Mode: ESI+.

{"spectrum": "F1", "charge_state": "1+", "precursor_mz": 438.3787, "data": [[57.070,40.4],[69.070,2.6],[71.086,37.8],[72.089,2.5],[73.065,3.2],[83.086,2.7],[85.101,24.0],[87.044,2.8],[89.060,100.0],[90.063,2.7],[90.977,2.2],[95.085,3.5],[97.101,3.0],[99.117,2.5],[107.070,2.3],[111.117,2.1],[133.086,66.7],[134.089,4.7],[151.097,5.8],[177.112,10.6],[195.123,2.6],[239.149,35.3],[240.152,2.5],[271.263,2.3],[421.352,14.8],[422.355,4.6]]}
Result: Likely formula C23H48O6 ([M+NH4]+, ion C23H52NO6+). Class: Organooxygen compounds. RT 6.2 min.
Peak formulas, by exact mass: 57.070 = C4H9+ | 71.086 = C5H11+ | 85.101 = C6H13+ | 151.097 = C6H15O4+ | 239.149 = C10H23O6+ | 421.352 = C23H49O6+ (loss of NH3)
Candidates for C23H48O6 [M+NH4]+, with the chance of each: 2-[2-[2-[2-(2-tridecoxyethoxy)ethoxy]ethoxy]ethoxy]ethanol, CCCCCCCCCCCCCOCCOCCOCCOCCOCCO: 0.30 | not listed: 0.70

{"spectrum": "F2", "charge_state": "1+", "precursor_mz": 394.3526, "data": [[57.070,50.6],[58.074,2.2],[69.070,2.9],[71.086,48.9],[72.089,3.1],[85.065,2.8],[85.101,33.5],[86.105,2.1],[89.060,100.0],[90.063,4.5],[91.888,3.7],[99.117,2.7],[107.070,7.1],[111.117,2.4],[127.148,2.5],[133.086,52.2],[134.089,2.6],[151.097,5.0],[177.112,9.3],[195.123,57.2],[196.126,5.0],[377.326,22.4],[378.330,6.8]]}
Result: Likely formula C21H44O5 ([M+NH4]+, ion C21H48NO5+). Class: Organooxygen compounds. RT 6.2 min.
Peak formulas, by exact mass: 57.070 = C4H9+ | 71.086 = C5H11+ | 85.101 = C6H13+ | 107.070 = C4H11O3+ | 151.097 = C6H15O4+ | 195.123 = C8H19O5+ | 377.326 = C21H45O5+ (loss of NH3)
Candidates for C21H44O5 [M+NH4]+, with the chance of each: 2-[2-[2-(2-tridecoxyethoxy)ethoxy]ethoxy]ethanol, CCCCCCCCCCCCCOCCOCCOCCOCCO: 0.30 | 2-[2-[2-[2-(11-methyldodecoxy)ethoxy]ethoxy]ethoxy]ethanol, CC(C)CCCCCCCCCCOCCOCCOCCOCCO: 0.05 | not listed: 0.65

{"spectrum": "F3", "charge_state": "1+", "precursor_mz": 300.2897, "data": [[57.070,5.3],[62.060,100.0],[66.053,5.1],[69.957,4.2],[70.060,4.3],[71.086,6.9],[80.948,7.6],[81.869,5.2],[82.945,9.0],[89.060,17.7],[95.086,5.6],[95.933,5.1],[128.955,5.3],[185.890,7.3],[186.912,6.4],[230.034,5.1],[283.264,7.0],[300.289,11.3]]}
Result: Level 3: NAE 16:0 | C18H37NO2 | [M+H]+. Branching and the place of the chain on the backbone are not determined. RT 6.2 min.
Peak formulas, by exact mass: 57.070 = C4H9+ | 62.060 = C2H8NO+ | 71.086 = C5H11+ | 95.086 = C7H11+ | 283.264 = C18H35O2+ (loss of NH3) | 300.289 = C18H38NO2+ precursor

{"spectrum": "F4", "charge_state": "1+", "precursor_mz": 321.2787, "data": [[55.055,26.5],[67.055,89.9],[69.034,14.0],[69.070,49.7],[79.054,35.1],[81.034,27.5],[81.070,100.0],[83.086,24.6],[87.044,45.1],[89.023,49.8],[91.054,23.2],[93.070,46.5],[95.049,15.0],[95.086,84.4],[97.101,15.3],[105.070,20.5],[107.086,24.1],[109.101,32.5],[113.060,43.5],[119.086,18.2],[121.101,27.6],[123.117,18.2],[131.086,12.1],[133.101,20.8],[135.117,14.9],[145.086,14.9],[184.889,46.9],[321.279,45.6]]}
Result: The ion is C21H37O2+. RT 6.2 min.
Peak formulas, by exact mass: 55.055 = C4H7+ | 67.055 = C5H7+ | 69.034 = C4H5O+ | 69.070 = C5H9+ | 79.054 = C6H7+ | 81.034 = C5H5O+ | 81.070 = C6H9+ | 83.086 = C6H11+ | 87.044 = C4H7O2+ | 91.054 = C7H7+ | 93.070 = C7H9+ | 95.049 = C6H7O+ | 95.086 = C7H11+ | 97.101 = C7H13+ | 105.070 = C8H9+ | 107.086 = C8H11+ | 109.101 = C8H13+ | 113.060 = C6H9O2+ | 119.086 = C9H11+ | 121.101 = C9H13+ | 123.117 = C9H15+ | 131.086 = C10H11+ | 133.101 = C10H13+ | 135.117 = C10H15+ | 321.279 = C21H37O2+ precursor

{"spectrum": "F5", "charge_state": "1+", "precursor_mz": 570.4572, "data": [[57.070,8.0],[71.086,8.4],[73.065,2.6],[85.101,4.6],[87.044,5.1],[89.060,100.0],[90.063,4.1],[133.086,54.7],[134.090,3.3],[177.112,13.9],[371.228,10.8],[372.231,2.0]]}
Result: Likely formula C29H60O9 ([M+NH4]+, ion C29H64NO9+). Class: Organooxygen compounds. RT 6.2 min.
Peak formulas, by exact mass: 57.070 = C4H9+ | 71.086 = C5H11+ | 85.101 = C6H13+ | 87.044 = C4H7O2+ | 89.060 = C4H9O2+ | 133.086 = C6H13O3+ | 177.112 = C8H17O4+ | 371.228 = C16H35O9+
Candidates for C29H60O9 [M+NH4]+, with the chance of each: CCCCCCCCCCCC(C)OCCOCCOCCOCCOCCOCCOCCOCCO: 0.26 | CCCCCCCCCCCCCOCCOCCOCCOCCOCCOCCOCCOCCO: 0.14 | CCCCCCCCCCC(CC)OCCOCCOCCOCCOCCOCCOCCOCCO (in silico): 0.04 | CCCCCCC(CCCCCC)OCCOCCOCCOCCOCCOCCOCCOCCO (in silico): 0.03 | not listed: 0.53

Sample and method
Source: Homo sapiens
MS platform: Q Exactive
This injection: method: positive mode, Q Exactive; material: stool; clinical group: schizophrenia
Study: Schizophrenia and aging study
Keywords: Metabolomics, Stool, LC/MS
